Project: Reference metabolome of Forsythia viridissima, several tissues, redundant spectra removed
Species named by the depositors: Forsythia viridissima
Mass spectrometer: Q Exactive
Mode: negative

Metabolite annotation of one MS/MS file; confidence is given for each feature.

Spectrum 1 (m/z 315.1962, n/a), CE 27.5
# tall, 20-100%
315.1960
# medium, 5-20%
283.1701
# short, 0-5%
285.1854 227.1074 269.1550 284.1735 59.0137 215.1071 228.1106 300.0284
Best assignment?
Composition C20H27O3-; not identified further. Class: Prenol lipids.
Assigned peaks: 59.0137: C2H3O2-; 227.1074: C15H15O2-; 269.1550: C18H21O2-; 283.1701: C19H23O2-; 315.1960: C20H27O3- (precursor)

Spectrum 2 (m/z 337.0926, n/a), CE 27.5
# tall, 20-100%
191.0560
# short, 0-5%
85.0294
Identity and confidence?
Level 2: 1,3,4-trihydroxy-5-[(E)-3-(4-hydroxyphenyl)prop-2-enoyl]oxycyclohexane-1-carboxylic acid | C16H18O8 | [M-H]- | O=C(C=Cc1ccc(O)cc1)OC1CC(O)(C(=O)O)CC(O)C1O.
Assigned peaks: 191.0560: C7H11O6- quinate

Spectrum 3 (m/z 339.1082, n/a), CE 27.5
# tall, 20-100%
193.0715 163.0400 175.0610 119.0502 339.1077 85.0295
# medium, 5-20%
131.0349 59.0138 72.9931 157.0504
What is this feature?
Composition C16H19O8-; not identified further.
Assigned peaks: 59.0138: C2H3O2-; 72.9931: C2HO3-; 85.0295: C4H5O2-; 119.0502: C8H7O-; 131.0349: C5H7O4-; 157.0504: C7H9O4-; 163.0400: C9H7O3-; 175.0610: C7H11O5-; 193.0715: C7H13O6-; 339.1077: C16H19O8- (precursor)

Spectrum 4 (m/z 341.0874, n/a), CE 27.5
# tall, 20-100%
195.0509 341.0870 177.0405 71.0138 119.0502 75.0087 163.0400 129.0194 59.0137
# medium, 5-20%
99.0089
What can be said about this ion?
Composition C15H17O9-; not identified further.
Assigned peaks: 59.0137: C2H3O2-; 71.0138: C3H3O2-; 75.0087: C2H3O3-; 99.0089: C4H3O3-; 119.0502: C8H7O-; 129.0194: C5H5O4-; 163.0400: C9H7O3-; 177.0405: C6H9O6-; 195.0509: C6H11O7-; 341.0870: C15H17O9- (precursor)

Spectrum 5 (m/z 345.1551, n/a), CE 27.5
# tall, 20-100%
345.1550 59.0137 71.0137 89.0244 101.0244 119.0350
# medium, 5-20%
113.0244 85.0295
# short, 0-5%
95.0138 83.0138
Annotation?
C16H25O8-; most likely C16H26O8 as [M-H]-. No structure assigned.
Assigned peaks: 59.0137: C2H3O2-; 71.0137: C3H3O2-; 83.0138: C4H3O2-; 85.0295: C4H5O2-; 89.0244: C3H5O3-; 95.0138: C5H3O2-; 101.0244: C4H5O3-; 113.0244: C5H5O3-; 119.0350: C4H7O4-; 345.1550: C16H25O8- (precursor)

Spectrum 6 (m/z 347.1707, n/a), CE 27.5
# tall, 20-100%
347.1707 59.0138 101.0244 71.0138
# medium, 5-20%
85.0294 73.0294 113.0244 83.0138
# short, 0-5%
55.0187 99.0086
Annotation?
C16H27O8-; most likely C16H28O8 as [M-H]-. No structure assigned.
Assigned peaks: 55.0187: C3H3O-; 59.0138: C2H3O2-; 71.0138: C3H3O2-; 73.0294: C3H5O2-; 83.0138: C4H3O2-; 85.0294: C4H5O2-; 99.0086: C4H3O3-; 101.0244: C4H5O3-; 113.0244: C5H5O3-; 347.1707: C16H27O8- (precursor)

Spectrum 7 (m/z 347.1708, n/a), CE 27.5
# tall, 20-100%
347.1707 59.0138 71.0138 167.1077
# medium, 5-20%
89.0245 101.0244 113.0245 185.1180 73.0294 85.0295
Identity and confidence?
C16H27O8-; most likely C16H28O8 as [M-H]-. No structure assigned.
Assigned peaks: 59.0138: C2H3O2-; 71.0138: C3H3O2-; 73.0294: C3H5O2-; 85.0295: C4H5O2-; 89.0245: C3H5O3-; 101.0244: C4H5O3-; 113.0245: C5H5O3-; 167.1077: C10H15O2-; 185.1180: C10H17O3-; 347.1707: C16H27O8- (precursor)

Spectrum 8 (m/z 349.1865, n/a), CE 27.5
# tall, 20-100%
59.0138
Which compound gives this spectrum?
Composition C16H29O8-; not identified further.
Assigned peaks: 59.0138: C2H3O2-

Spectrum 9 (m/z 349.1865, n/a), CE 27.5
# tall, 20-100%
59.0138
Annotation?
Composition C16H29O8-; not identified further.
Assigned peaks: 59.0138: C2H3O2-

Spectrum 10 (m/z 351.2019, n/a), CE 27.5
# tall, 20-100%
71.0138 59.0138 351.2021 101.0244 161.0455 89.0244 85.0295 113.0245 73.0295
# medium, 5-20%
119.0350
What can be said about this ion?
C16H31O8-; most likely C16H32O8 as [M-H]-. No structure assigned.
Assigned peaks: 59.0138: C2H3O2-; 71.0138: C3H3O2-; 73.0295: C3H5O2-; 85.0295: C4H5O2-; 89.0244: C3H5O3-; 101.0244: C4H5O3-; 113.0245: C5H5O3-; 119.0350: C4H7O4-; 161.0455: C6H9O5-; 351.2021: C16H31O8- (precursor)

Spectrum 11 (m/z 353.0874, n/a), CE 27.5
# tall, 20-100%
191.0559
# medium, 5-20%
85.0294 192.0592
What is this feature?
Level 2: Chlorogenic Acid | C16H18O9 | [M-H]- | O=C(C=Cc1ccc(O)c(O)c1)OC1CC(O)(C(=O)O)CC(O)C1O.
Assigned peaks: 85.0294: C4H5O2-; 191.0559: C7H11O6- quinate

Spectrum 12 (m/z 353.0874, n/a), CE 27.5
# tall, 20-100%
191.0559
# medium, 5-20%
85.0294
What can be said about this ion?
[M-H]- of Chlorogenic Acid (C16H18O9); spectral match. O=C(C=Cc1ccc(O)c(O)c1)OC1CC(O)(C(=O)O)CC(O)C1O Ambiguous: 1-Caffeoylquinic acid (O=C(C=Cc1ccc(O)c(O)c1)OC1(C(=O)O)CC(O)C(O)C(O)C1) fits too.
Assigned peaks: 85.0294: C4H5O2-; 191.0559: C7H11O6-

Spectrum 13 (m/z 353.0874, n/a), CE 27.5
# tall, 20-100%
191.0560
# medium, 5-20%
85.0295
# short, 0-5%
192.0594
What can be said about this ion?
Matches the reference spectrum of Chlorogenic Acid. Formula C16H18O9, ion [M-H]-, structure O=C(C=Cc1ccc(O)c(O)c1)OC1CC(O)(C(=O)O)CC(O)C1O. Could also be 1-Caffeoylquinic acid (O=C(C=Cc1ccc(O)c(O)c1)OC1(C(=O)O)CC(O)C(O)C(O)C1).
Assigned peaks: 85.0295: C4H5O2-; 191.0560: C7H11O6-

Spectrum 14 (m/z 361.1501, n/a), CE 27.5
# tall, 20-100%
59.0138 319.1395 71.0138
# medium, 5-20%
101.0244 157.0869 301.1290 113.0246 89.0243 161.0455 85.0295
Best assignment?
Composition C16H25O9-; not identified further.
Assigned peaks: 59.0138: C2H3O2-; 71.0138: C3H3O2-; 85.0295: C4H5O2-; 89.0243: C3H5O3-; 101.0244: C4H5O3-; 113.0246: C5H5O3-; 157.0869: C8H13O3-; 161.0455: C6H9O5-; 301.1290: C14H21O7-; 319.1395: C14H23O8-

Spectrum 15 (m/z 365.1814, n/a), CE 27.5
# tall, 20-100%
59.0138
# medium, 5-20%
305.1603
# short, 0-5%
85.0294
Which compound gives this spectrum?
Formula only (level 4): ion C16H29O9-; adduct uncertain.
Assigned peaks: 59.0138: C2H3O2-; 85.0294: C4H5O2-; 305.1603: C14H25O7-

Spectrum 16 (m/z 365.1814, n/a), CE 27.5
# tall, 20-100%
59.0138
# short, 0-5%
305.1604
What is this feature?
Composition C16H29O9-; not identified further.
Assigned peaks: 59.0138: C2H3O2-; 305.1604: C14H25O7-

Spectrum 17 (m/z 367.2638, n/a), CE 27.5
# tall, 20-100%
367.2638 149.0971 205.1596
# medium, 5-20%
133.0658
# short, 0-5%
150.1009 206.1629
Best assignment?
C25H35O2-; most likely C25H36O2 as [M-H]-. No structure assigned.
Assigned peaks: 133.0658: C9H9O-; 149.0971: C10H13O-; 205.1596: C14H21O-; 367.2638: C25H35O2- (precursor)
Ranked candidates for C25H36O2 [M-H]-: CC(C)(C)CC(C)(C)c1ccc(O)c(Cc2cc(C(C)(C)C)ccc2O)c1 (in silico), p=0.18; CC(C)(C)c1cc(Cc2cccc(C(C)(C)C)c2O)c(O)c(C(C)(C)C)c1, p=0.04; CC(C)(C)c1ccc(O)c(Cc2cc(C(C)(C)C)cc(C(C)(C)C)c2O)c1 (in silico), p=0.03; not listed, p=0.75

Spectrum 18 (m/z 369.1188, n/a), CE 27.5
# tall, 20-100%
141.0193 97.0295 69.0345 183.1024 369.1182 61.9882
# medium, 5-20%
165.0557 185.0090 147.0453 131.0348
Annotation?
Composition C17H21O9-; not identified further.
Assigned peaks: 69.0345: C4H5O-; 97.0295: C5H5O2-; 131.0348: C5H7O4-; 141.0193: C6H5O4-; 147.0453: C9H7O2-; 165.0557: C9H9O3-; 183.1024: C10H15O3-; 185.0090: C7H5O6-; 369.1182: C17H21O9- (precursor)

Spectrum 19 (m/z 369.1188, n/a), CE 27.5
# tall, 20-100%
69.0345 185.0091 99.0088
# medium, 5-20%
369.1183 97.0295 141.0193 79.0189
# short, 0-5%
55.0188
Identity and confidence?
C17H21O9-; most likely C17H22O9 as [M-H]-. No structure assigned.
Assigned peaks: 55.0188: C3H3O-; 69.0345: C4H5O-; 79.0189: C5H3O-; 97.0295: C5H5O2-; 99.0088: C4H3O3-; 141.0193: C6H5O4-; 185.0091: C7H5O6-; 369.1183: C17H21O9- (precursor)

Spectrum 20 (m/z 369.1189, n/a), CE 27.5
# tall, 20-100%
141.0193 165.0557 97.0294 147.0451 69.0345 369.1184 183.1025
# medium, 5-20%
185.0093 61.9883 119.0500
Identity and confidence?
Composition C17H21O9-; not identified further.
Assigned peaks: 69.0345: C4H5O-; 97.0294: C5H5O2-; 119.0500: C8H7O-; 141.0193: C6H5O4-; 147.0451: C9H7O2-; 165.0557: C9H9O3-; 183.1025: C10H15O3-; 185.0093: C7H5O6-; 369.1184: C17H21O9- (precursor)
